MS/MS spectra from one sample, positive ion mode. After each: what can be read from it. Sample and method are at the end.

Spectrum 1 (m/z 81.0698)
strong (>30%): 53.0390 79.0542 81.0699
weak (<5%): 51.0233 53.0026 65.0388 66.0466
The ion is C6H9+. It comes off at 3.6 min.
Annotated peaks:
81.0699: precursor
53.0390: C4H5+

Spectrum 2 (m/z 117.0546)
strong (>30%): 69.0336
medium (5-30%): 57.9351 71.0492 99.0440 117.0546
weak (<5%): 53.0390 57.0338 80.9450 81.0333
C5H9O3+; most likely C5H8O3 as [M+H]+. No structure assigned. It comes off at 4.1 min.
Annotated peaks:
117.0546: precursor
99.0440: C5H7O2+
71.0492: C4H7O+
69.0336: C4H5O+
Possible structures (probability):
0.05 3,7-dioxabicyclo[4.1.0]heptan-5-ol, OC1COCC2OC12 as [M+H]+
0.04 2,5-Anhydro-xylitol, OCC1OCC(O)C1O as [M+H-H2O]+
0.04 2-(hydroxymethyl)-2,3-dihydrofuran-3-ol, OCC1OC=CC1O as [M+H]+
0.03 2,6-dioxabicyclo[3.2.0]heptan-4-ol, OC1COC2COC12 as [M+H]+
0.84 not listed

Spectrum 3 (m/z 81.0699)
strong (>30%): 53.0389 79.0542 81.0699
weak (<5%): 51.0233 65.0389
The ion is C6H9+. It comes off at 4.4 min.
Annotated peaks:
81.0699: precursor
65.0389: C5H5+
53.0389: C4H5+

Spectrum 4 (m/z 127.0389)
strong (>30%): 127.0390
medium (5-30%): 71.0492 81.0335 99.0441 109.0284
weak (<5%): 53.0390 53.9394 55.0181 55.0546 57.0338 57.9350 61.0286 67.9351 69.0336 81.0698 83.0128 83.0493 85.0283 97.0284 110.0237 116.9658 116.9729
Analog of patulin (O=C1C=C2C(=CCOC2O)O1); mass difference -27.9949, -CO. Formula C6H6O3, [M+H]+. The formula is firmer than the structure. It comes off at 4.5 min.
Annotated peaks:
127.0390: precursor
109.0284: C6H5O2+
99.0441: C5H7O2+
85.0283: C4H5O2+
83.0493: C5H7O+
83.0128: C4H3O2+
81.0335: C5H5O+
71.0492: C4H7O+
57.0338: C3H5O+
55.0546: C4H7+
55.0181: C3H3O+
53.0390: C4H5+

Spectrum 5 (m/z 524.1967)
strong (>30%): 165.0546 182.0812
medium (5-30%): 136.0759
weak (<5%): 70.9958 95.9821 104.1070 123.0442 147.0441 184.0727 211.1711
The ion is best explained as C21H34NO14+. It comes off at 4.5 min.
Annotated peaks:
182.0812: C9H12NO3+
165.0546: C9H9O3+

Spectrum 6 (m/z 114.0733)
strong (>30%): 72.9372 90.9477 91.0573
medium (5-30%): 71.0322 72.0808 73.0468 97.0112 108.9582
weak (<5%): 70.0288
Not annotated. It comes off at 4.5 min.

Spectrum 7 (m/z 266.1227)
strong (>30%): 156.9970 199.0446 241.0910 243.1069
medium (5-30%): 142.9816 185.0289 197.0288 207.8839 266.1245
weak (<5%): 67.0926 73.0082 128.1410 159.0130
Unassigned. It comes off at 5.0 min.

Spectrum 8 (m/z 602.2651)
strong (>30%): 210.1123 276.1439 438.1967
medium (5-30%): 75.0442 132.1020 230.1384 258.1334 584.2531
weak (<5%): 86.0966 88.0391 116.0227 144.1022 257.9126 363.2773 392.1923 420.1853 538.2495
The ion is C24H44NO16+. It comes off at 6.9 min.
Annotated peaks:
584.2531: C24H42NO15+
438.1967: C18H32NO11+
392.1923: C17H30NO9+
276.1439: C12H22NO6+
258.1334: C12H20NO5+
230.1384: C11H20NO4+
210.1123: C11H16NO3+
132.1020: C6H14NO2+
75.0442: C3H7O2+

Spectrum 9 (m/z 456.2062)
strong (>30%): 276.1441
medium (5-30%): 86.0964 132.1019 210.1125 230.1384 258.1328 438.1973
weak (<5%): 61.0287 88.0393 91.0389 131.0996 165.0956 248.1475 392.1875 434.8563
C18H34NO12+; most likely C18H33NO12 as [M+H]+. No structure assigned. It comes off at 6.9 min.
Annotated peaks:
438.1973: C18H32NO11+
276.1441: C12H22NO6+
258.1328: C12H20NO5+
230.1384: C11H20NO4+
210.1125: C11H16NO3+
132.1019: C6H14NO2+
91.0389: C3H7O3+
86.0964: C5H12N+
Possible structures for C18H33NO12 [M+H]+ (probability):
0.23 CC(C)CC(NCC1(O)OCC(O)C(OC2OC(CO)C(O)C(O)C2O)C1O)C(=O)O
0.13 CC(C)CC(NCC1(O)OC(CO)C(OC2OC(CO)C(O)C(O)C2O)C1O)C(=O)O
0.64 not listed

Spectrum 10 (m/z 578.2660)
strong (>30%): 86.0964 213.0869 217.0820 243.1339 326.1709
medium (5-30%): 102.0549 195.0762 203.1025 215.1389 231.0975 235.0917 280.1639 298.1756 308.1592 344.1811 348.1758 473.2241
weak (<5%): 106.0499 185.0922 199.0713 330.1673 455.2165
C23H40N5O12+; most likely C23H39N5O12 as [M+H]+. No structure assigned. It comes off at 7.6 min.
Annotated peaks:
473.2241: C20H33N4O9+
348.1758: C14H26N3O7+
344.1811: C15H26N3O6+
326.1709: C15H24N3O5+
298.1756: C14H24N3O4+
243.1339: C11H19N2O4+
235.0917: C8H15N2O6+
231.0975: C9H15N2O5+
217.0820: C8H13N2O5+
215.1389: C10H19N2O3+
213.0869: C9H13N2O4+
203.1025: C8H15N2O4+
199.0713: C8H11N2O4+
195.0762: C9H11N2O3+
102.0549: C4H8NO2+
86.0964: C5H12N+
Possible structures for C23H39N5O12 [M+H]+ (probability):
0.12 CC(C)CC(NC(=O)C(NC(=O)C(N)CCC(=O)O)C(C)O)C(=O)NC(CCC(=O)O)C(=O)NC(CO)C(=O)O (in silico)
0.05 CCC(C)C(NC(=O)C(CCC(=O)O)NC(=O)C(N)C(C)O)C(=O)NC(CCC(=O)O)C(=O)NC(CO)C(=O)O (in silico)
0.83 not listed

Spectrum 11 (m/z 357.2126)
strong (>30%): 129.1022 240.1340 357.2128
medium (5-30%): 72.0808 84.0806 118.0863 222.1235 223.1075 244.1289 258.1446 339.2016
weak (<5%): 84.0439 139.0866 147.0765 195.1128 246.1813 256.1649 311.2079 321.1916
The ion is C16H29N4O5+. It comes off at 7.6 min.
Annotated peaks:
357.2128: precursor
339.2016: C16H27N4O4+
258.1446: C11H20N3O4+
244.1289: C10H18N3O4+
240.1340: C11H18N3O3+
223.1075: C11H15N2O3+
222.1235: C11H16N3O2+
129.1022: C6H13N2O+
118.0863: C5H12NO2+
84.0806: C5H10N+
72.0808: C4H10N+
Possible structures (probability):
0.17 Glu-Lys-Val, CC(C)C(NC(=O)C(CCCCN)NC(=O)C(N)CCC(=O)O)C(=O)O as [M+H-H2O]+
0.11 CC(C)C(NC(=O)C(CCCCN)NC(=O)C1CCC(=O)N1)C(=O)O as [M+H]+ (in silico)
0.72 not listed

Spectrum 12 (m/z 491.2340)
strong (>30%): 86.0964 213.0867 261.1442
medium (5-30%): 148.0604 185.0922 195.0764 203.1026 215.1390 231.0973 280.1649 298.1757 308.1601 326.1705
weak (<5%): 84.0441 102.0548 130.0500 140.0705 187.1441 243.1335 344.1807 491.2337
C20H35N4O10+; most likely C20H34N4O10 as [M+H]+. No structure assigned. Likely class: Polypeptides. It comes off at 7.7 min.
Annotated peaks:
491.2337: precursor
326.1705: C15H24N3O5+
308.1601: C15H22N3O4+
298.1757: C14H24N3O4+
280.1649: C14H22N3O3+
261.1442: C11H21N2O5+
231.0973: C9H15N2O5+
215.1390: C10H19N2O3+
213.0867: C9H13N2O4+
203.1026: C8H15N2O4+
195.0764: C9H11N2O3+
187.1441: C9H19N2O2+
185.0922: C8H13N2O3+
148.0604: C5H10NO4+
102.0548: C4H8NO2+
86.0964: C5H12N+

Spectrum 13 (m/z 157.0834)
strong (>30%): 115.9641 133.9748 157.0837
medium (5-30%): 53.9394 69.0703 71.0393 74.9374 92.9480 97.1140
Unassigned. It comes off at 7.8 min.

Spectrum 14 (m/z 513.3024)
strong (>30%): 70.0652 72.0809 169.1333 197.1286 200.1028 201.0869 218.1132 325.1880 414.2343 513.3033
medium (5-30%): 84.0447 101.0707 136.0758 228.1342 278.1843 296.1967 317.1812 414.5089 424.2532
C23H41N6O7+; most likely C23H40N6O7 as [M+H]+. No structure assigned. Likely class: Polypeptides. It comes off at 8.0 min.
Annotated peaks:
513.3033: precursor
414.2343: C18H32N5O6+
317.1812: C13H25N4O5+
296.1967: C15H26N3O3+
228.1342: C10H18N3O3+
218.1132: C8H16N3O4+
201.0869: C8H13N2O4+
200.1028: C8H14N3O3+
197.1286: C10H17N2O2+
169.1333: C9H17N2O+
136.0758: C8H10NO+
101.0707: C4H9N2O+
84.0447: C4H6NO+
72.0809: C4H10N+
70.0652: C4H8N+
Possible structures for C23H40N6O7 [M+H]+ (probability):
0.21 CC(NC(=O)C(CCC(N)=O)NC(=O)C(NC(=O)C1CCCN1C(=O)C(N)C(C)C)C(C)C)C(=O)O (in silico)
0.79 not listed

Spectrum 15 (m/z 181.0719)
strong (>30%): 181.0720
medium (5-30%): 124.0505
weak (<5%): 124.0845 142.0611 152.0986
C7H9N4O2+; most likely C7H8N4O2 as [M+H]+. No structure assigned. It comes off at 8.2 min.
Annotated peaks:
181.0720: precursor
142.0611: C5H8N3O2+
124.0505: C5H6N3O+
Possible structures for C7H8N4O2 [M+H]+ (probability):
0.44 Theophylline, Cn1c(=O)c2[nH]cnc2n(C)c1=O
0.16 Paraxanthine, Cn1c(O)nc2ncn(C)c2c1=O
0.08 Cn1c2ncnc-2c(O)n(C)c1=O
0.32 not listed

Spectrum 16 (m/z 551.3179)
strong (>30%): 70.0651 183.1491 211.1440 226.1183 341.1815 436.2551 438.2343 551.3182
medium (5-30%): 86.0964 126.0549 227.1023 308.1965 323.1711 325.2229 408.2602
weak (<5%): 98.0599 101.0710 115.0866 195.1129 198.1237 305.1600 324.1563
C26H43N6O7+; most likely C26H42N6O7 as [M+H]+. No structure assigned. It comes off at 8.3 min.
Annotated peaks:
551.3182: precursor
438.2343: C20H32N5O6+
436.2551: C21H34N5O5+
408.2602: C20H34N5O4+
341.1815: C15H25N4O5+
323.1711: C15H23N4O4+
308.1965: C16H26N3O3+
227.1023: C10H15N2O4+
226.1183: C10H16N3O3+
211.1440: C11H19N2O2+
198.1237: C9H16N3O2+
183.1491: C10H19N2O+
126.0549: C6H8NO2+
86.0964: C5H12N+
70.0651: C4H8N+
Possible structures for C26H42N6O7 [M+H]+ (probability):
0.08 CCC(C)C(N)C(=O)N1CCCC1C(=O)N1CCCC1C(=O)NC(CCC(N)=O)C(=O)N1CCCC1C(=O)O (in silico)
0.04 CC(C)CC(N)C(=O)N1CCCC1C(=O)N1CCCC1C(=O)NC(CCC(N)=O)C(=O)N1CCCC1C(=O)O (in silico)
0.88 not listed

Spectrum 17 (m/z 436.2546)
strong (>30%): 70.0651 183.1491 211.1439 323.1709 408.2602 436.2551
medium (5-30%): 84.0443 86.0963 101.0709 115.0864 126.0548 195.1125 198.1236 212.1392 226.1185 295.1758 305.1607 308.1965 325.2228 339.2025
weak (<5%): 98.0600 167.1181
C21H34N5O5+; most likely C21H33N5O5 as [M+H]+. No structure assigned. It comes off at 8.3 min.
Annotated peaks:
436.2551: precursor
408.2602: C20H34N5O4+
339.2025: C16H27N4O4+
325.2228: C16H29N4O3+
323.1709: C15H23N4O4+
308.1965: C16H26N3O3+
305.1607: C15H21N4O3+
295.1758: C14H23N4O3+
226.1185: C10H16N3O3+
212.1392: C10H18N3O2+
211.1439: C11H19N2O2+
198.1236: C9H16N3O2+
195.1125: C10H15N2O2+
183.1491: C10H19N2O+
167.1181: C9H15N2O+
126.0548: C6H8NO2+
115.0864: C5H11N2O+
101.0709: C4H9N2O+
98.0600: C5H8NO+
86.0963: C5H12N+
84.0443: C4H6NO+
70.0651: C4H8N+

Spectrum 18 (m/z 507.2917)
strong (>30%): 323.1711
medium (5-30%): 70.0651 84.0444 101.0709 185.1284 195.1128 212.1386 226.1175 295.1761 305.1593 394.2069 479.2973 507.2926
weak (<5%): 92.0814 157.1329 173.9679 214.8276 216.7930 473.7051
C24H39N6O6+; most likely C24H38N6O6 as [M+H]+. No structure assigned. It comes off at 8.4 min.
Annotated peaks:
507.2926: precursor
479.2973: C23H39N6O5+
323.1711: C15H23N4O4+
295.1761: C14H23N4O3+
226.1175: C8H14N6O2+•
212.1386: C10H18N3O2+
195.1128: C10H15N2O2+
185.1284: C9H17N2O2+
157.1329: C8H17N2O+
101.0709: C4H9N2O+
84.0444: C4H6NO+
70.0651: C4H8N+

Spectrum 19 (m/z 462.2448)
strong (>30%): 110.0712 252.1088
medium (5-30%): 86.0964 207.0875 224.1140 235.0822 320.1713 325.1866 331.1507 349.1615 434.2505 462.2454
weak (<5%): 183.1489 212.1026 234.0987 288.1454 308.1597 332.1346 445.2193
C21H32N7O5+; most likely C21H31N7O5 as [M+H]+. No structure assigned. It comes off at 8.4 min.
Annotated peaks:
462.2454: precursor
434.2505: C20H32N7O4+
349.1615: C15H21N6O4+
331.1507: C15H19N6O3+
325.1866: C15H25N4O4+
320.1713: C15H22N5O3+
308.1597: C15H22N3O4+
252.1088: C10H14N5O3+
235.0822: C10H11N4O3+
224.1140: C9H14N5O2+
207.0875: C9H11N4O2+
110.0712: C5H8N3+
86.0964: C5H12N+
Possible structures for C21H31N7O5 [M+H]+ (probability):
0.12 CCC(C)C1NC(=O)C2CCCN2C(=O)C(CC(N)=O)NC(=O)C(Cc2cnc[nH]2)NC1=O (in silico)
0.88 not listed

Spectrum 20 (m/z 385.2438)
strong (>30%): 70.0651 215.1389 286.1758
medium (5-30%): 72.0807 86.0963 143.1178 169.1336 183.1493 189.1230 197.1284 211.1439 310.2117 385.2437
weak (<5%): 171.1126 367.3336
C18H33N4O5+; most likely C18H32N4O5 as [M+H]+. No structure assigned. It comes off at 8.5 min.
Annotated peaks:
385.2437: precursor
310.2117: C16H28N3O3+
286.1758: C13H24N3O4+
215.1389: C10H19N2O3+
211.1439: C11H19N2O2+
197.1284: C10H17N2O2+
189.1230: C8H17N2O3+
183.1493: C10H19N2O+
169.1336: C9H17N2O+
143.1178: C7H15N2O+
86.0963: C5H12N+
72.0807: C4H10N+
70.0651: C4H8N+
Possible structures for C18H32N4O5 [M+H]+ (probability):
0.14 CC(C)CC(NC(=O)C1CCCN1C(=O)C(N)C(C)C)C(=O)NCC(=O)O (in silico)
0.05 CCC(C)C(NC(=O)C1CCCN1C(=O)C(N)C(C)C)C(=O)NCC(=O)O (in silico)
0.81 not listed

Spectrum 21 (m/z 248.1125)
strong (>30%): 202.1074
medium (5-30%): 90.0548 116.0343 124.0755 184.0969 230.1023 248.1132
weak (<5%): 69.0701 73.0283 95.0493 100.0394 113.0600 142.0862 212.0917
C10H18NO6+; most likely C10H17NO6 as [M+H]+. No structure assigned. Likely class: Carboxylic acids and derivatives. It comes off at 8.9 min.
Annotated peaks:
248.1132: precursor
230.1023: C10H16NO5+
202.1074: C9H16NO4+
184.0969: C9H14NO3+
142.0862: C7H12NO2+
124.0755: C7H10NO+
116.0343: C4H6NO3+
100.0394: C4H6NO2+
90.0548: C3H8NO2+
Possible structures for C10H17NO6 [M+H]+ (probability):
0.18 CC(C)(CO)C(O)C(=O)NCCC(=O)OC=O
0.05 CC(C)(COC=O)C(O)C(=O)NCCC(=O)O (in silico)
0.77 not listed

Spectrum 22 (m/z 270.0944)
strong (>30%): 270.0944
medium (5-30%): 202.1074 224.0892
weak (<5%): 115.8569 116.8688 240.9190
The ion is C10H17NNaO6+. It comes off at 8.9 min.
Annotated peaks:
270.0944: precursor
224.0892: C9H15NNaO4+
202.1074: C9H16NO4+
Possible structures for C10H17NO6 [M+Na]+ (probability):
0.07 Valinopine, CC(C)C(NC(CCC(=O)O)C(=O)O)C(=O)O
0.03 CCC(C)C(NC(=O)CCC(=O)OO)C(=O)O (in silico)
0.90 not listed

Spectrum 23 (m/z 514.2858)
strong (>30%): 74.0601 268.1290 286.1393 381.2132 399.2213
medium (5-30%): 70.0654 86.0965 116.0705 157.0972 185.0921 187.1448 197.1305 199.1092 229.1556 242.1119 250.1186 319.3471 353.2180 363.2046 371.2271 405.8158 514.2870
C23H40N5O8+; most likely C23H39N5O8 as [M+H]+. No structure assigned. Likely class: Polypeptides. It comes off at 8.9 min.
Annotated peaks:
514.2870: precursor
381.2132: C18H29N4O5+
286.1393: C12H20N3O5+
268.1290: C12H18N3O4+
250.1186: C12H16N3O3+
229.1556: C11H21N2O3+
187.1448: C9H19N2O2+
185.0921: C8H13N2O3+
157.0972: C7H13N2O2+
116.0705: C5H10NO2+
86.0965: C5H12N+
74.0601: C3H8NO+
70.0654: C4H8N+

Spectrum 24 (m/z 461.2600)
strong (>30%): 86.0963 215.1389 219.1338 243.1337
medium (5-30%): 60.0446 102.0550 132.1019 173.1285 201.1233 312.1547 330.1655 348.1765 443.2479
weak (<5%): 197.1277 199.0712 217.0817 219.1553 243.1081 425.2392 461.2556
C20H37N4O8+; most likely C20H36N4O8 as [M+H]+. No structure assigned. It comes off at 8.9 min.
Annotated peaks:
461.2556: precursor
348.1765: C14H26N3O7+
330.1655: C14H24N3O6+
312.1547: C14H22N3O5+
243.1337: C11H19N2O4+
219.1338: C9H19N2O4+
217.0817: C8H13N2O5+
215.1389: C10H19N2O3+
201.1233: C9H17N2O3+
199.0712: C8H11N2O4+
173.1285: C8H17N2O2+
132.1019: C6H14NO2+
102.0550: C4H8NO2+
86.0963: C5H12N+
60.0446: C2H6NO+

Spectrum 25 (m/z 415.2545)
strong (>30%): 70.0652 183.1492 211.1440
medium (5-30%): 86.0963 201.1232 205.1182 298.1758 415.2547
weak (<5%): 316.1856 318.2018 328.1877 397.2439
C19H35N4O6+; most likely C19H34N4O6 as [M+H]+. No structure assigned. It comes off at 9.0 min.
Annotated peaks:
415.2547: precursor
298.1758: C14H24N3O4+
211.1440: C11H19N2O2+
205.1182: C8H17N2O4+
201.1232: C9H17N2O3+
183.1492: C10H19N2O+
86.0963: C5H12N+
70.0652: C4H8N+
Possible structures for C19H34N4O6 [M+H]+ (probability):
0.12 CCC(C)C(NC(=O)C1CCCN1)C(=O)NC(C(=O)NC(CO)C(=O)O)C(C)C (in silico)
0.05 CC(C)CC(NC(=O)C1CCCN1)C(=O)NC(C(=O)NC(CO)C(=O)O)C(C)C (in silico)
0.83 not listed

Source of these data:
Organism or sample type: Homo sapiens
Preparation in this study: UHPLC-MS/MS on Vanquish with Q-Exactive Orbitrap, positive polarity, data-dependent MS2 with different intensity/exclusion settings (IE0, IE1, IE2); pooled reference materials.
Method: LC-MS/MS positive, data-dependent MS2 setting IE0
Material: breast milk
Title: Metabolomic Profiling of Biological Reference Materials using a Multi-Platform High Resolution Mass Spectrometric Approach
Keywords: Metabolomics, Biofluid
